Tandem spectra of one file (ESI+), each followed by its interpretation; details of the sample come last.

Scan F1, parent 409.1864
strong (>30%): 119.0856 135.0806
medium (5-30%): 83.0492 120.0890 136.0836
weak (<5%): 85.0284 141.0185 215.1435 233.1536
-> C21H29O8+; most likely C21H28O8 as [M+H]+. No structure assigned. (p = 0.77). tR 448 s. Collision energy 35.
Assigned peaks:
  m/z 83.0492 C5H7O+
  m/z 119.0856 C9H11+
  m/z 135.0806 C9H11O+

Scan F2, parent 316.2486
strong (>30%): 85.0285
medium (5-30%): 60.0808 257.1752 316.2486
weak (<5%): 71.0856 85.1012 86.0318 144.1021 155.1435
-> C17H33NO4, seen as [M+H]+: CAR 10:0. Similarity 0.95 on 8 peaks. tR 449 s. Collision energy 35.
Assigned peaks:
  m/z 60.0808 C3H10N+
  m/z 71.0856 C5H11+
  m/z 85.0285 C4H5O2+
  m/z 85.1012 C6H13+
  m/z 144.1021 C7H14NO2+ loss of C10H20O2
  m/z 155.1435 C10H19O+ loss of C7H15NO3
  m/z 257.1752 C14H25O4+ loss of C3H9N
  m/z 316.2486 precursor

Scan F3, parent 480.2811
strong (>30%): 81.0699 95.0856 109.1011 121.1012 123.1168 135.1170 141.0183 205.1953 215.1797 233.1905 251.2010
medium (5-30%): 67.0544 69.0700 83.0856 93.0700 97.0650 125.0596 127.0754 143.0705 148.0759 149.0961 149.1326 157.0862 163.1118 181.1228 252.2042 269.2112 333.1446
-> Tentative composition C22H42NO10+. (p = 0.73). tR 449 s. Collision energy 35.
Assigned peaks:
  m/z 67.0544 C5H7+
  m/z 69.0700 C5H9+
  m/z 81.0699 C6H9+
  m/z 83.0856 C6H11+
  m/z 93.0700 C7H9+
  m/z 95.0856 C7H11+
  m/z 97.0650 C6H9O+
  m/z 109.1011 C8H13+
  m/z 121.1012 C9H13+
  m/z 123.1168 C9H15+
  m/z 125.0596 C7H9O2+
  m/z 127.0754 C7H11O2+
  m/z 135.1170 C10H15+
  m/z 141.0183 C6H5O4+
  m/z 143.0705 C7H11O3+
  m/z 149.0961 C10H13O+
  m/z 149.1326 C11H17+
  m/z 157.0862 C8H13O3+
  m/z 163.1118 C11H15O+
  m/z 181.1228 C11H17O2+
  m/z 205.1953 C15H25+
  m/z 215.1797 C16H23+
  m/z 233.1905 C16H25O+
  m/z 251.2010 C16H27O2+
  m/z 269.2112 C16H29O3+

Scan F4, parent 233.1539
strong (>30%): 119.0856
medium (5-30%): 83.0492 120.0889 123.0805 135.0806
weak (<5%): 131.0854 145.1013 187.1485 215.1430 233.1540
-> Composition C15H21O2+; not identified further. (p = 1.00). tR 449 s. Collision energy 35.
Assigned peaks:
  m/z 83.0492 C5H7O+ loss of C10H14O
  m/z 119.0856 C9H11+ loss of C6H10O2
  m/z 123.0805 C8H11O+ loss of C7H10O
  m/z 135.0806 C9H11O+ loss of C6H10O
  m/z 233.1540 precursor

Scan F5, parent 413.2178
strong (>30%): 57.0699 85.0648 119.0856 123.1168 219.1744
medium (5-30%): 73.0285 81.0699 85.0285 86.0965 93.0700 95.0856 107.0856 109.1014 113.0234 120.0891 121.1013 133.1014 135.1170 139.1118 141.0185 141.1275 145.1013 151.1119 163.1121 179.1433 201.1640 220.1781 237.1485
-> Formula C21H32O8 ([M+H]+), rings plus double bonds: 6. No structure assigned. tR 449 s. Collision energy 35.
Assigned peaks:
  m/z 57.0699 C4H9+
  m/z 73.0285 C3H5O2+
  m/z 81.0699 C6H9+
  m/z 85.0285 C4H5O2+
  m/z 85.0648 C5H9O+
  m/z 93.0700 C7H9+
  m/z 95.0856 C7H11+
  m/z 107.0856 C8H11+
  m/z 109.1014 C8H13+
  m/z 113.0234 C5H5O3+
  m/z 119.0856 C9H11+
  m/z 121.1013 C9H13+
  m/z 123.1168 C9H15+
  m/z 133.1014 C10H13+
  m/z 135.1170 C10H15+
  m/z 139.1118 C9H15O+
  m/z 141.0185 C6H5O4+
  m/z 141.1275 C9H17O+
  m/z 145.1013 C11H13+
  m/z 151.1119 C10H15O+
  m/z 163.1121 C11H15O+
  m/z 179.1433 C12H19O+
  m/z 201.1640 C15H21+
  m/z 219.1744 C15H23O+ loss of C6H10O7
  m/z 237.1485 C14H21O3+ loss of C7H12O5

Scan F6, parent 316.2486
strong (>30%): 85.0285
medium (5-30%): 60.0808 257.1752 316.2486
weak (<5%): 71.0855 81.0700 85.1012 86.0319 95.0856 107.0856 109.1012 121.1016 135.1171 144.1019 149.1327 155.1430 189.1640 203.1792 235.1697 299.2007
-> Fragments are those of a acylcarnitine. Mass fits CAR 10:0, C17H33NO4, as [M+H]+. tR 450 s. Collision energy 35.
Assigned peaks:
  m/z 60.0808 C3H10N+
  m/z 85.0285 C4H5O2+
  m/z 155.1430 C10H19O+ loss of C7H15NO3
  m/z 257.1752 C14H25O4+ loss of C3H9N
  m/z 316.2486 precursor

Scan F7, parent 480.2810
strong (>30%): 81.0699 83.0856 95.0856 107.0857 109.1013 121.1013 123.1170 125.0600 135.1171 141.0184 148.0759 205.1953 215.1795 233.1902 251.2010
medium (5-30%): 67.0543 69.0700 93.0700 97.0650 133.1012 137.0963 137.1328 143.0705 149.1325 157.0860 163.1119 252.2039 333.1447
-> Tentative composition C22H42NO10+. (p = 0.73). tR 450 s. Collision energy 35.
Assigned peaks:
  m/z 67.0543 C5H7+
  m/z 69.0700 C5H9+
  m/z 81.0699 C6H9+
  m/z 83.0856 C6H11+
  m/z 93.0700 C7H9+
  m/z 95.0856 C7H11+
  m/z 97.0650 C6H9O+
  m/z 107.0857 C8H11+
  m/z 109.1013 C8H13+
  m/z 121.1013 C9H13+
  m/z 123.1170 C9H15+
  m/z 125.0600 C7H9O2+
  m/z 133.1012 C10H13+
  m/z 135.1171 C10H15+
  m/z 137.0963 C9H13O+
  m/z 137.1328 C10H17+
  m/z 141.0184 C6H5O4+
  m/z 143.0705 C7H11O3+
  m/z 149.1325 C11H17+
  m/z 157.0860 C8H13O3+
  m/z 163.1119 C11H15O+
  m/z 205.1953 C15H25+
  m/z 215.1795 C16H23+
  m/z 233.1902 C16H25O+
  m/z 251.2010 C16H27O2+

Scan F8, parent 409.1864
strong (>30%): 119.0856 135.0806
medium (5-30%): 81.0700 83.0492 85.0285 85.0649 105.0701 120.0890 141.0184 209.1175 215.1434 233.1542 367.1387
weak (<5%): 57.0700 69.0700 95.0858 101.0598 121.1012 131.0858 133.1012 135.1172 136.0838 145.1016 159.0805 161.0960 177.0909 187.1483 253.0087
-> Tentative composition C21H29O8+. (p = 0.63). tR 450 s. Collision energy 35.
Assigned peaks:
  m/z 57.0700 C4H9+
  m/z 69.0700 C5H9+
  m/z 81.0700 C6H9+
  m/z 83.0492 C5H7O+
  m/z 85.0285 C4H5O2+
  m/z 85.0649 C5H9O+
  m/z 95.0858 C7H11+
  m/z 105.0701 C8H9+
  m/z 119.0856 C9H11+
  m/z 121.1012 C9H13+
  m/z 133.1012 C10H13+
  m/z 135.0806 C9H11O+
  m/z 141.0184 C6H5O4+
  m/z 145.1016 C11H13+
  m/z 187.1483 C14H19+
  m/z 209.1175 C12H17O3+
  m/z 215.1434 C15H19O+ loss of C6H10O7
  m/z 233.1542 C15H21O2+ loss of C6H8O6
  m/z 367.1387 C18H23O8+ loss of C3H6

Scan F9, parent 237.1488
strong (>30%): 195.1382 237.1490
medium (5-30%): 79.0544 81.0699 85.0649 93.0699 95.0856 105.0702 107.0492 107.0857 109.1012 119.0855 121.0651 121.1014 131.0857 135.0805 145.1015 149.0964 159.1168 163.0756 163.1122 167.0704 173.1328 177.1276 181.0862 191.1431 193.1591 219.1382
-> Composition C14H21O3+; not identified further. (p = 0.99) May be an in-source fragment of F5. tR 450 s. Collision energy 35.
Assigned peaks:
  m/z 79.0544 C6H7+ loss of C8H14O3
  m/z 81.0699 C6H9+ loss of C8H12O3
  m/z 85.0649 C5H9O+ loss of C9H12O2
  m/z 93.0699 C7H9+ loss of C7H12O3
  m/z 95.0856 C7H11+ loss of C7H10O3
  m/z 105.0702 C8H9+ loss of C6H12O3
  m/z 107.0492 C7H7O+ loss of C7H14O2
  m/z 107.0857 C8H11+ loss of C6H10O3
  m/z 109.1012 C8H13+ loss of C6H8O3
  m/z 119.0855 C9H11+ loss of C5H10O3
  m/z 121.0651 C8H9O+ loss of C6H12O2
  m/z 121.1014 C9H13+ loss of C5H8O3
  m/z 131.0857 C10H11+ loss of C4H10O3
  m/z 135.0805 C9H11O+ loss of C5H10O2
  m/z 145.1015 C11H13+ loss of C3H8O3
  m/z 149.0964 C10H13O+ loss of C4H8O2
  m/z 159.1168 C12H15+ loss of C2H6O3
  m/z 163.0756 C10H11O2+ loss of C4H10O
  m/z 163.1122 C11H15O+ loss of C3H6O2
  m/z 167.0704 C9H11O3+ loss of C5H10
  m/z 173.1328 C13H17+ loss of CH2O2 + H2O
  m/z 177.1276 C12H17O+ loss of C2H4O2
  m/z 181.0862 C10H13O3+ loss of C4H8
  m/z 191.1431 C13H19O+ loss of CH2O2
  m/z 193.1591 C13H21O+ loss of CO2
  m/z 195.1382 C12H19O2+ loss of C2H2O
  m/z 219.1382 C14H19O2+ loss of H2O
  m/z 237.1490 precursor

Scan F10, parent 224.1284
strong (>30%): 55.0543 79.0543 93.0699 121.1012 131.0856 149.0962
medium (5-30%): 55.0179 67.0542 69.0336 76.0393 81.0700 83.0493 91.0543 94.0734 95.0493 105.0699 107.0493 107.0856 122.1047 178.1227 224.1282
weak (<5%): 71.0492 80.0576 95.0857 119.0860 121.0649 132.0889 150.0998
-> Composition C12H18NO3+; not identified further. (p = 1.00). tR 451 s. Collision energy 35.
Assigned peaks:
  m/z 55.0179 C3H3O+ loss of C9H15NO2
  m/z 55.0543 C4H7+ loss of C8H11NO3
  m/z 67.0542 C5H7+ loss of C7H11NO3
  m/z 69.0336 C4H5O+ loss of C8H13NO2
  m/z 71.0492 C4H7O+ loss of C8H11NO2
  m/z 76.0393 C2H6NO2+ loss of C10H12O
  m/z 79.0543 C6H7+ loss of C6H11NO3
  m/z 81.0700 C6H9+ loss of C6H9NO3
  m/z 83.0493 C5H7O+ loss of C7H11NO2
  m/z 91.0543 C7H7+ loss of C5H11NO3
  m/z 93.0699 C7H9+ loss of C5H9NO3
  m/z 95.0493 C6H7O+ loss of C6H11NO2
  m/z 105.0699 C8H9+ loss of C4H9NO3
  m/z 107.0493 C7H7O+ loss of C5H11NO2
  m/z 107.0856 C8H11+ loss of C4H7NO3
  m/z 121.0649 C8H9O+ loss of C4H9NO2
  m/z 121.1012 C9H13+ loss of C3H5NO3
  m/z 131.0856 C10H11+ loss of C2H7NO3
  m/z 149.0962 C10H13O+ loss of C2H5NO2
  m/z 178.1227 C11H16NO+ loss of CH2O2
  m/z 224.1282 precursor

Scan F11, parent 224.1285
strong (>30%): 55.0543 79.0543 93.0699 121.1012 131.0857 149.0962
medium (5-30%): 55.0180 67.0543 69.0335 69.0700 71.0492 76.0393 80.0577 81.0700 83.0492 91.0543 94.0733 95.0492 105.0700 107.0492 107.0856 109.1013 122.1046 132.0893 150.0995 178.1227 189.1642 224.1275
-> Composition C12H18NO3+; not identified further. (p = 1.00). tR 452 s. Collision energy 35.
Assigned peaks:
  m/z 55.0180 C3H3O+ loss of C9H15NO2
  m/z 55.0543 C4H7+ loss of C8H11NO3
  m/z 67.0543 C5H7+ loss of C7H11NO3
  m/z 69.0335 C4H5O+ loss of C8H13NO2
  m/z 69.0700 C5H9+ loss of C7H9NO3
  m/z 71.0492 C4H7O+ loss of C8H11NO2
  m/z 76.0393 C2H6NO2+ loss of C10H12O
  m/z 79.0543 C6H7+ loss of C6H11NO3
  m/z 81.0700 C6H9+ loss of C6H9NO3
  m/z 83.0492 C5H7O+ loss of C7H11NO2
  m/z 91.0543 C7H7+ loss of C5H11NO3
  m/z 93.0699 C7H9+ loss of C5H9NO3
  m/z 95.0492 C6H7O+ loss of C6H11NO2
  m/z 105.0700 C8H9+ loss of C4H9NO3
  m/z 107.0492 C7H7O+ loss of C5H11NO2
  m/z 107.0856 C8H11+ loss of C4H7NO3
  m/z 109.1013 C8H13+ loss of C4H5NO3
  m/z 121.1012 C9H13+ loss of C3H5NO3
  m/z 131.0857 C10H11+ loss of C2H7NO3
  m/z 149.0962 C10H13O+ loss of C2H5NO2
  m/z 178.1227 C11H16NO+ loss of CH2O2
  m/z 224.1275 precursor

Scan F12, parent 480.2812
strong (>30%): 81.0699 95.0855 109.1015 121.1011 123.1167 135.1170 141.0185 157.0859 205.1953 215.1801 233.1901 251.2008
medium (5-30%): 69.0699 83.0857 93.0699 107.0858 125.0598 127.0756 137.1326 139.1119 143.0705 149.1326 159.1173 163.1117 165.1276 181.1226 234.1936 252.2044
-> C22H42NO10+; most likely C22H38O10 as [M+NH4]+. No structure assigned. (p = 0.72). tR 452 s. Collision energy 35.
Assigned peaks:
  m/z 69.0699 C5H9+
  m/z 81.0699 C6H9+
  m/z 83.0857 C6H11+
  m/z 93.0699 C7H9+
  m/z 95.0855 C7H11+
  m/z 107.0858 C8H11+
  m/z 109.1015 C8H13+
  m/z 121.1011 C9H13+
  m/z 123.1167 C9H15+
  m/z 125.0598 C7H9O2+
  m/z 127.0756 C7H11O2+
  m/z 135.1170 C10H15+
  m/z 137.1326 C10H17+
  m/z 139.1119 C9H15O+
  m/z 141.0185 C6H5O4+
  m/z 143.0705 C7H11O3+
  m/z 149.1326 C11H17+
  m/z 157.0859 C8H13O3+
  m/z 159.1173 C12H15+
  m/z 163.1117 C11H15O+
  m/z 165.1276 C11H17O+
  m/z 181.1226 C11H17O2+
  m/z 205.1953 C15H25+
  m/z 215.1801 C16H23+
  m/z 233.1901 C16H25O+
  m/z 251.2008 C16H27O2+

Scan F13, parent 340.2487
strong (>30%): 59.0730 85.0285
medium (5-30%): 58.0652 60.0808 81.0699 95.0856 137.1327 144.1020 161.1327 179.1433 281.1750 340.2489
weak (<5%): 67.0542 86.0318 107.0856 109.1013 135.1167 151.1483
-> [M+H]+ of CAR 12:2, C19H33NO4 (rule-based lipid annotation). tR 453 s. Collision energy 35.
Assigned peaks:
  m/z 58.0652 C3H8N+
  m/z 60.0808 C3H10N+
  m/z 81.0699 C6H9+
  m/z 85.0285 C4H5O2+
  m/z 95.0856 C7H11+
  m/z 137.1327 C10H17+
  m/z 144.1020 C7H14NO2+ loss of C12H20O2
  m/z 161.1327 C12H17+ loss of C7H17NO4
  m/z 179.1433 C12H19O+ loss of C7H15NO3
  m/z 281.1750 C16H25O4+ loss of C3H9N
  m/z 340.2489 precursor

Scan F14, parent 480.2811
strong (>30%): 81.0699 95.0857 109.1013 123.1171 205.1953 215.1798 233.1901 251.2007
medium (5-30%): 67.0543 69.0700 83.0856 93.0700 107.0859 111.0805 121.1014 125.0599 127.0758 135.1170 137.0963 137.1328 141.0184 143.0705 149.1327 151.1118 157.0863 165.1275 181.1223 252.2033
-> Tentative composition C22H42NO10+. (p = 0.73). tR 453 s. Collision energy 35.
Assigned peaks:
  m/z 67.0543 C5H7+
  m/z 69.0700 C5H9+
  m/z 81.0699 C6H9+
  m/z 83.0856 C6H11+
  m/z 93.0700 C7H9+
  m/z 95.0857 C7H11+
  m/z 107.0859 C8H11+
  m/z 109.1013 C8H13+
  m/z 111.0805 C7H11O+
  m/z 121.1014 C9H13+
  m/z 123.1171 C9H15+
  m/z 125.0599 C7H9O2+
  m/z 127.0758 C7H11O2+
  m/z 135.1170 C10H15+
  m/z 137.0963 C9H13O+
  m/z 137.1328 C10H17+
  m/z 141.0184 C6H5O4+
  m/z 143.0705 C7H11O3+
  m/z 149.1327 C11H17+
  m/z 151.1118 C10H15O+
  m/z 157.0863 C8H13O3+
  m/z 165.1275 C11H17O+
  m/z 181.1223 C11H17O2+
  m/z 205.1953 C15H25+
  m/z 215.1798 C16H23+
  m/z 233.1901 C16H25O+
  m/z 251.2007 C16H27O2+

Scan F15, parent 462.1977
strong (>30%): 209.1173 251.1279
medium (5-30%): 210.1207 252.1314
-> C20H32NO11+; most likely C20H28O11 as [M+NH4]+. No structure assigned. (p = 0.99). tR 454 s. Collision energy 35.
Assigned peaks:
  m/z 209.1173 C12H17O3+
  m/z 251.1279 C14H19O4+

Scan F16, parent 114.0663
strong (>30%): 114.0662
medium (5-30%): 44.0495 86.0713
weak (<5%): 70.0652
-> C4H8N3O+; most likely C4H7N3O as [M+H]+. No structure assigned. (p = 0.93). tR 454 s. Collision energy 35.
Assigned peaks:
  m/z 44.0495 C2H6N+ loss of C2H2N2O
  m/z 86.0713 C3H8N3+ loss of CO
  m/z 114.0662 precursor
Ranked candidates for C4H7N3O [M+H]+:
  Creatinine, CN1CC(=O)NC1=N (36%)
  something else (64%)

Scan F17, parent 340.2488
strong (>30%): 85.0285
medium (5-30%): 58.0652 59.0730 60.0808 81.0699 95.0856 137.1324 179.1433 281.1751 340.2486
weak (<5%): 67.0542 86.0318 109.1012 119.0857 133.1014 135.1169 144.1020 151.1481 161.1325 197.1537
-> Level 3: CAR 12:2 | C19H33NO4 | [M+H]+. tR 454 s. Collision energy 35.
Assigned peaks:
  m/z 58.0652 C3H8N+
  m/z 60.0808 C3H10N+
  m/z 81.0699 C6H9+
  m/z 85.0285 C4H5O2+
  m/z 95.0856 C7H11+
  m/z 137.1324 C10H17+
  m/z 161.1325 C12H17+ loss of C7H17NO4
  m/z 179.1433 C12H19O+ loss of C7H15NO3
  m/z 281.1751 C16H25O4+ loss of C3H9N
  m/z 340.2486 precursor

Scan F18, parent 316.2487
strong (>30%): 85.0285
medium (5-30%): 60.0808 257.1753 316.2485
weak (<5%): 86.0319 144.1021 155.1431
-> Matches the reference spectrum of CAR 10:0: C17H33NO4, ion [M+H]+. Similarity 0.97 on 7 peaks. tR 454 s. Collision energy 35.
Assigned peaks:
  m/z 60.0808 C3H10N+
  m/z 85.0285 C4H5O2+
  m/z 144.1021 C7H14NO2+ loss of C10H20O2
  m/z 155.1431 C10H19O+ loss of C7H15NO3
  m/z 257.1753 C14H25O4+ loss of C3H9N
  m/z 316.2485 precursor

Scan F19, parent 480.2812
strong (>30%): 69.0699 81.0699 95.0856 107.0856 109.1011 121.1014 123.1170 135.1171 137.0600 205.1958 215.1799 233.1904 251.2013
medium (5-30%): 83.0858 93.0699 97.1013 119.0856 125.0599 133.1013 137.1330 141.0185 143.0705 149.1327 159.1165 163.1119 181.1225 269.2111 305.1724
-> C22H42NO10+; most likely C22H38O10 as [M+NH4]+. No structure assigned. (p = 0.74). tR 454 s. Collision energy 35.
Assigned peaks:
  m/z 69.0699 C5H9+
  m/z 81.0699 C6H9+
  m/z 83.0858 C6H11+
  m/z 93.0699 C7H9+
  m/z 95.0856 C7H11+
  m/z 97.1013 C7H13+
  m/z 107.0856 C8H11+
  m/z 109.1011 C8H13+
  m/z 119.0856 C9H11+
  m/z 121.1014 C9H13+
  m/z 123.1170 C9H15+
  m/z 125.0599 C7H9O2+
  m/z 133.1013 C10H13+
  m/z 135.1171 C10H15+
  m/z 137.0600 C8H9O2+
  m/z 137.1330 C10H17+
  m/z 141.0185 C6H5O4+
  m/z 143.0705 C7H11O3+
  m/z 149.1327 C11H17+
  m/z 159.1165 C12H15+
  m/z 163.1119 C11H15O+
  m/z 181.1225 C11H17O2+
  m/z 205.1958 C15H25+
  m/z 215.1799 C16H23+
  m/z 233.1904 C16H25O+
  m/z 251.2013 C16H27O2+
  m/z 269.2111 C16H29O3+

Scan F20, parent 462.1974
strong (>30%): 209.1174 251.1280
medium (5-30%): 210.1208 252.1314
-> C20H32NO11+; most likely C20H28O11 as [M+NH4]+. No structure assigned. (p = 0.99). tR 455 s. Collision energy 35.
Assigned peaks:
  m/z 209.1174 C12H17O3+
  m/z 251.1280 C14H19O4+

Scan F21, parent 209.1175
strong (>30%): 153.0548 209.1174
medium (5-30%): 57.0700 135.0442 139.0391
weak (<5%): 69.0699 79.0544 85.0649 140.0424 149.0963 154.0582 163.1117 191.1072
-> Composition C12H17O3+; not identified further. (p = 1.00). tR 455 s. Collision energy 35.
Assigned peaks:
  m/z 57.0700 C4H9+ loss of C8H8O3
  m/z 85.0649 C5H9O+ loss of C7H8O2
  m/z 135.0442 C8H7O2+ loss of C4H10O
  m/z 139.0391 C7H7O3+ loss of C5H10
  m/z 153.0548 C8H9O3+ loss of C4H8
  m/z 209.1174 precursor

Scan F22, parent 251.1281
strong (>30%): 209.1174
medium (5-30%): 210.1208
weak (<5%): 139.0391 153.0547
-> Composition C14H19O4+; not identified further. (p = 0.99). tR 455 s. Collision energy 35.
Assigned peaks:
  m/z 153.0547 C8H9O3+ loss of C6H10O
  m/z 209.1174 C12H17O3+ loss of C2H2O
Ranked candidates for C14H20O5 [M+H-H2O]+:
  CCCCCc1oc(CCC(=O)O)c(C(=O)O)c1C (25%)
  something else (75%)

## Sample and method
Instrument: Thermo Orbitrap Exploris 480
Run type: pooled QC
This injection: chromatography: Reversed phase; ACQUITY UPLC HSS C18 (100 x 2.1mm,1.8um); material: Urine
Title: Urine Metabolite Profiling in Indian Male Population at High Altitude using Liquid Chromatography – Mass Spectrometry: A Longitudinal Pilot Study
